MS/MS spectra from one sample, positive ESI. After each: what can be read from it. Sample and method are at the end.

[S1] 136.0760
- <51.0233, 2>
- <53.0390, 6> <C4H5+>
- <65.0389, 5> <C5H5+>
- <67.0540, 2>
- <91.0544, 10> <C7H7+>
- <92.0577, 5>
- <93.0576, 8>
- <94.0653, 100> <C6H8N+>
- <95.0493, 9> <C6H7O+>
- <105.0447, 3>
- <108.0809, 3>
- <108.0891, 6>
- <109.0110, 6>
- <116.9021, 2>
- <118.0657, 4> <C8H8N+>
- <119.0353, 4>
- <136.0759, 32> <C8H10NO+ (precursor)>
Assignment: Composition C8H10NO+; not identified further. tR 63 s. Energy setting: 57.

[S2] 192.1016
- <52.9893, 8>
- <53.0390, 8> <C4H5+>
- <54.0731, 8>
- <55.0546, 18> <C4H7+>
- <62.9292, 14>
- <65.9572, 8>
- <67.0543, 25> <C5H7+>
- <68.0755, 7>
- <70.0652, 18> <C4H8N+>
- <73.9029, 9>
- <77.9508, 8>
- <79.0543, 23> <C6H7+>
- <80.0497, 20> <C5H6N+>
- <81.0699, 12> <C6H9+>
- <83.9689, 8>
- <91.0542, 35> <C7H7+>
- <93.0698, 11> <C7H9+>
- <95.0495, 9> <C6H7O+>
- <96.0444, 21> <C5H6NO+>
- <103.0543, 10> <C8H7+>
- <105.0699, 22> <C8H9+>
- <108.0448, 17> <C6H6NO+>
- <108.0810, 17> <C7H10N+>
- <109.0523, 11> <C6H7NO+•>
- <120.0811, 20> <C8H10N+>
- <122.0604, 12> <C7H8NO+>
- <134.0601, 12> <C8H8NO+>
- <146.0968, 46> <C10H12N+>
- <150.0917, 12> <C9H12NO+>
- <151.0298, 20>
- <167.0247, 11>
- <169.0397, 38>
- <174.1276, 9>
- <186.9297, 14>
- <192.1031, 100> <C11H14NO2+ (precursor)>
Assignment: Composition C11H14NO2+; not identified further. tR 64 s. Energy setting: 57.

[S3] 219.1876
- <57.0701, 1>
- <61.0203, 1>
- <62.9997, 5> <CH4OP+>
- <64.0075, 1>
- <77.0151, 1> <C2H6OP+>
- <78.0231, 8>
- <92.0387, 5>
- <93.0102, 2>
- <95.0257, 2>
- <97.0048, 1>
- <105.0464, 1> <C4H10OP+>
- <133.0778, 1> <C6H14OP+>
- <163.1244, 2> <C8H20OP+ (*P(=O)(CCCC)CCCC)>
- <219.1876, 100> <C12H28OP+ (precursor)>
Assignment: Putatively Tributylphosphine oxide (C12H27OP, [M+H]+): CCCCP(=O)(CCCC)CCCC. tR 66 s. Energy setting: 57.

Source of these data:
Species named by the depositors: Eggerthella lenta
Acquired on: Thermo Q Exactive HF hybrid Orbitrap
Run details: arg group: R; strain: 2243; chromatography: HILIC; ACQUITY UPLC BEH Amide (150 x 2.1mm,1.7um)
Study: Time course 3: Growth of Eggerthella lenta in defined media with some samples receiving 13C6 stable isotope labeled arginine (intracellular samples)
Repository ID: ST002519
